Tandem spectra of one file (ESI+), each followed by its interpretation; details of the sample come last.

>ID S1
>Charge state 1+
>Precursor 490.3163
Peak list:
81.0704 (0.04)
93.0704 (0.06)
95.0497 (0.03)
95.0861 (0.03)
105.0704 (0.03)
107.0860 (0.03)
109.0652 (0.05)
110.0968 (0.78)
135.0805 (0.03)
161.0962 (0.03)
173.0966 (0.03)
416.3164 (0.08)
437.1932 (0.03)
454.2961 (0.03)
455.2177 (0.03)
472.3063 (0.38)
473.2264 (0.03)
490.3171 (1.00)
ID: Ion formula C28H44NO6+; adduct and structure open. RT 7.1 min.
Peak assignments: 490.3171: C28H44NO6+ (precursor); 472.3063: C28H42NO5+; 416.3164: C26H42NO3+; 110.0968: C7H12N+; 109.0652: C7H9O+; 107.0860: C8H11+; 95.0497: C6H7O+; 93.0704: C7H9+; 81.0704: C6H9+

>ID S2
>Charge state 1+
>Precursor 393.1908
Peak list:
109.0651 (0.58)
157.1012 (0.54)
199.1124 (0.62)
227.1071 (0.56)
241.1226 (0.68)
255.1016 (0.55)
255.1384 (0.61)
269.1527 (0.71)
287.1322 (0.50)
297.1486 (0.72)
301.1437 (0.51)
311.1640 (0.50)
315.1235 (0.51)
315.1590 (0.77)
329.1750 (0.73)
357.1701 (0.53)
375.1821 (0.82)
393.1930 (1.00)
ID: Ion formula C21H29O7+; adduct and structure open. RT 7.1 min.
Peak assignments: 393.1930: C21H29O7+ (precursor); 375.1821: C21H27O6+; 357.1701: C21H25O5+; 329.1750: C20H25O4+; 315.1590: C19H23O4+; 315.1235: C18H19O5+; 301.1437: C18H21O4+; 297.1486: C19H21O3+; 255.1384: C17H19O2+; 241.1226: C16H17O2+; 227.1071: C15H15O2+; 199.1124: C14H15O+; 157.1012: C12H13+; 109.0651: C7H9O+

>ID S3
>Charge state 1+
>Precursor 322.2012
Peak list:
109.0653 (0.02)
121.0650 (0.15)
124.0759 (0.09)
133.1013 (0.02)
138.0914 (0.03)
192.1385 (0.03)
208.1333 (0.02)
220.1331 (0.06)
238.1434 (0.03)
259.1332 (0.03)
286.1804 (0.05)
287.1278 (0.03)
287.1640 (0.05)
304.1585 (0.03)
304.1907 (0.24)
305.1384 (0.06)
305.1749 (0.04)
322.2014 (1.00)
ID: Ion formula C18H28NO4+; adduct and structure open. RT 7.1 min.
Peak assignments: 322.2014: C18H28NO4+ (precursor); 305.1749: C18H25O4+; 304.1907: C18H26NO3+; 287.1640: C18H23O3+; 286.1804: C18H24NO2+; 259.1332: C16H19O3+; 238.1434: C13H20NO3+; 220.1331: C13H18NO2+; 208.1333: C12H18NO2+; 192.1385: C12H18NO+; 138.0914: C8H12NO+; 133.1013: C10H13+; 124.0759: C7H10NO+; 121.0650: C8H9O+; 109.0653: C7H9O+

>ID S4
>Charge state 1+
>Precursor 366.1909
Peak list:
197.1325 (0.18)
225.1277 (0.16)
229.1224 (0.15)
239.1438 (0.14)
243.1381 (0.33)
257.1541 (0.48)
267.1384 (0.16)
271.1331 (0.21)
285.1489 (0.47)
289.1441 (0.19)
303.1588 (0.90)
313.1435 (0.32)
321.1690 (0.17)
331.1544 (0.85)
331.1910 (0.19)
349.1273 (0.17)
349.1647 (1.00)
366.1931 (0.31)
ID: Ion C19H28NO6+, likely [M+NH4]+ of C19H24O6; structure open. RT 6.9 min.
Peak assignments: 366.1931: C19H28NO6+ (precursor); 349.1647: C19H25O6+; 331.1544: C19H23O5+; 313.1435: C19H21O4+; 289.1441: C17H21O4+; 285.1489: C18H21O3+; 271.1331: C17H19O3+; 267.1384: C18H19O2+; 257.1541: C17H21O2+; 243.1381: C16H19O2+; 239.1438: C17H19O+; 229.1224: C15H17O2+; 225.1277: C16H17O+; 197.1325: C15H17+

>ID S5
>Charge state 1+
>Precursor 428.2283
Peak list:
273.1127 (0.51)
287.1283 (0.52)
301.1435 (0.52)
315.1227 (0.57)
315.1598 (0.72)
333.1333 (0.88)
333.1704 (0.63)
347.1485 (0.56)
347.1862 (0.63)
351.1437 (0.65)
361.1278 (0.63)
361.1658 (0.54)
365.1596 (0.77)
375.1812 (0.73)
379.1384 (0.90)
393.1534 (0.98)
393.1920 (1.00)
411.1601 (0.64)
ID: Ion C21H34NO8+, likely [M+NH4]+ of C21H30O8; structure open. RT 7.0 min.
Peak assignments: 393.1920: C21H29O7+; 375.1812: C21H27O6+; 365.1596: C19H25O7+; 361.1658: C20H25O6+; 351.1437: C18H23O7+; 347.1862: C20H27O5+; 333.1704: C19H25O5+; 333.1333: C18H21O6+; 315.1598: C19H23O4+; 315.1227: C18H19O5+; 301.1435: C18H21O4+

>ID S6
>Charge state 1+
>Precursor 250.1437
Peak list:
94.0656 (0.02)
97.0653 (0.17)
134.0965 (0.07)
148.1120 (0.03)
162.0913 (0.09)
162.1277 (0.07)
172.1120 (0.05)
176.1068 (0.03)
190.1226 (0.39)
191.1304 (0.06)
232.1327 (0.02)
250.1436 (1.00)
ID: Ion formula C14H20NO3+; adduct and structure open. RT 7.1 min.
Peak assignments: 250.1436: C14H20NO3+ (precursor); 191.1304: C12H17NO+•; 190.1226: C12H16NO+; 176.1068: C11H14NO+; 172.1120: C12H14N+; 162.1277: C11H16N+; 162.0913: C10H12NO+; 148.1120: C10H14N+; 134.0965: C9H12N+; 97.0653: C6H9O+; 94.0656: C6H8N+

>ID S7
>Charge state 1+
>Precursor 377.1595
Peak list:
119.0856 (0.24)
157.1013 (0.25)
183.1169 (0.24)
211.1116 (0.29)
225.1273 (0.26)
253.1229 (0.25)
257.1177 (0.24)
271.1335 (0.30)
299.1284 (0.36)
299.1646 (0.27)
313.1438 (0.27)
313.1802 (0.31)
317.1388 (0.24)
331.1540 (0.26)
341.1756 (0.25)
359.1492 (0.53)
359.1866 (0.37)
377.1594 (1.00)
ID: Ion formula C20H25O7+; adduct and structure open. RT 6.9 min.
Peak assignments: 377.1594: C20H25O7+ (precursor); 359.1492: C20H23O6+; 331.1540: C19H23O5+; 317.1388: C18H21O5+; 313.1438: C19H21O4+; 299.1646: C19H23O3+; 299.1284: C18H19O4+; 271.1335: C17H19O3+; 257.1177: C16H17O3+; 253.1229: C17H17O2+; 225.1273: C16H17O+; 211.1116: C15H15O+; 183.1169: C14H15+; 157.1013: C12H13+; 119.0856: C9H11+

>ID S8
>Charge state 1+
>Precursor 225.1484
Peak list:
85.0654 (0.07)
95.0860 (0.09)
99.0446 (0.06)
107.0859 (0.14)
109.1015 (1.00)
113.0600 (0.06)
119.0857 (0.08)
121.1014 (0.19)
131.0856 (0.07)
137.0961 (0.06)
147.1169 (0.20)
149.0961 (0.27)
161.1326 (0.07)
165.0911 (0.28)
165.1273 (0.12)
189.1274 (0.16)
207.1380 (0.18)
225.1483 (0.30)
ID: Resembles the [M+H]+ spectrum of 7-methylidene-10-oxo-4-propan-2-ylundec-5-enoic acid (C=C(C=CC(CCC(=O)O)C(C)C)CCC(C)=O, m/z 253.1798); the precursor differs by -C2H4. (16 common, 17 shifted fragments) So [M+H]+ of C13H20O3. The link is tentative. RT 7.1 min.
Peak assignments: 225.1483: C13H21O3+ (precursor); 207.1380: C13H19O2+; 189.1274: C13H17O+; 165.1273: C11H17O+; 165.0911: C10H13O2+; 161.1326: C12H17+; 149.0961: C10H13O+; 147.1169: C11H15+; 137.0961: C9H13O+; 131.0856: C10H11+; 121.1014: C9H13+; 119.0857: C9H11+; 113.0600: C6H9O2+; 109.1015: C8H13+; 107.0859: C8H11+; 99.0446: C5H7O2+; 95.0860: C7H11+; 85.0654: C5H9O+

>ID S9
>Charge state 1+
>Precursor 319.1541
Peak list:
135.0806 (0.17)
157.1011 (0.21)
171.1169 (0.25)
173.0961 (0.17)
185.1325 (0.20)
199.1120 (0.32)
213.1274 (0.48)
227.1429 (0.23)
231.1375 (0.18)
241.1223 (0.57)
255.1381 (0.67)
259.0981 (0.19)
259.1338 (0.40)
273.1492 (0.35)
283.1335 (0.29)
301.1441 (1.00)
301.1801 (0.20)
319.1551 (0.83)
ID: Ion formula C18H23O5+; adduct and structure open. RT 7.0 min.
Peak assignments: 319.1551: C18H23O5+ (precursor); 301.1441: C18H21O4+; 283.1335: C18H19O3+; 273.1492: C17H21O3+; 259.1338: C16H19O3+; 259.0981: C15H15O4+; 255.1381: C17H19O2+; 241.1223: C16H17O2+; 227.1429: C16H19O+; 213.1274: C15H17O+; 199.1120: C14H15O+; 185.1325: C14H17+; 171.1169: C13H15+; 157.1011: C12H13+; 135.0806: C9H11O+

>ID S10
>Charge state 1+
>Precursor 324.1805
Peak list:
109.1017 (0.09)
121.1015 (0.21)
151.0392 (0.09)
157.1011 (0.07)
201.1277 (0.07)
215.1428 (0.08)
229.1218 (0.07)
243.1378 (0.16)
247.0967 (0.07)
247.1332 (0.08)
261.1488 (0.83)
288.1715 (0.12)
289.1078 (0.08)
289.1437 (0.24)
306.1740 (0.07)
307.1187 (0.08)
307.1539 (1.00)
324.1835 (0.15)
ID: Ion C17H26NO5+, likely [M+NH4]+ of C17H22O5; structure open. RT 6.9 min.
Peak assignments: 324.1835: C17H26NO5+ (precursor); 307.1539: C17H23O5+; 289.1437: C17H21O4+; 261.1488: C16H21O3+; 247.1332: C15H19O3+; 247.0967: C14H15O4+; 243.1378: C16H19O2+; 215.1428: C15H19O+; 201.1277: C14H17O+; 157.1011: C12H13+; 151.0392: C8H7O3+; 121.1015: C9H13+; 109.1017: C8H13+

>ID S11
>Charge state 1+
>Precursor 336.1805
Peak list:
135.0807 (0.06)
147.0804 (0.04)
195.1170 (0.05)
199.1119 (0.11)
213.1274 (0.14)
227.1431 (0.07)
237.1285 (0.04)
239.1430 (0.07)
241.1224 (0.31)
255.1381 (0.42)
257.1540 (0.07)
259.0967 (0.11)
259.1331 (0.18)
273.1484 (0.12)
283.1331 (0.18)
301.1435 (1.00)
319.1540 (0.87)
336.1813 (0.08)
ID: Ion C18H26NO5+, likely [M+NH4]+ of C18H22O5; structure open. RT 7.0 min.
Peak assignments: 336.1813: C18H26NO5+ (precursor); 319.1540: C18H23O5+; 301.1435: C18H21O4+; 283.1331: C18H19O3+; 273.1484: C17H21O3+; 259.1331: C16H19O3+; 259.0967: C15H15O4+; 257.1540: C17H21O2+; 255.1381: C17H19O2+; 241.1224: C16H17O2+; 239.1430: C17H19O+; 237.1285: C17H17O+; 227.1431: C16H19O+; 213.1274: C15H17O+; 199.1119: C14H15O+; 195.1170: C15H15+; 147.0804: C10H11O+; 135.0807: C9H11O+

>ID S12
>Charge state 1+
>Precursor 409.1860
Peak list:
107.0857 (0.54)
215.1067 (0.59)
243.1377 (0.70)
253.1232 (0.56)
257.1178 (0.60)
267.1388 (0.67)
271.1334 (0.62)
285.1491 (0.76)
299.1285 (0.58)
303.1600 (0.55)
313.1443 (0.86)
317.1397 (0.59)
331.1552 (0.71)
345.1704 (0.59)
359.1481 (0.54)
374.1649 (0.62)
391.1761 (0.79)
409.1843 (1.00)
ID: Ion C21H29O8+, likely [M+H]+ of C21H28O8; structure open. RT 7.1 min.
Peak assignments: 409.1843: C21H29O8+ (precursor); 391.1761: C21H27O7+; 345.1704: C20H25O5+; 331.1552: C19H23O5+; 317.1397: C18H21O5+; 313.1443: C19H21O4+; 303.1600: C18H23O4+; 299.1285: C18H19O4+; 285.1491: C18H21O3+; 271.1334: C17H19O3+; 267.1388: C18H19O2+; 257.1178: C16H17O3+; 243.1377: C16H19O2+; 215.1067: C14H15O2+; 107.0857: C8H11+

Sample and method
Source given for the study: environmental samples
Acquired on: Q Exactive
Preparation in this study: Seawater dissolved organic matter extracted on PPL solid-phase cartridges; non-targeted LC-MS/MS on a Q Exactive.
Extract: PPL solid-phase extraction
Setting: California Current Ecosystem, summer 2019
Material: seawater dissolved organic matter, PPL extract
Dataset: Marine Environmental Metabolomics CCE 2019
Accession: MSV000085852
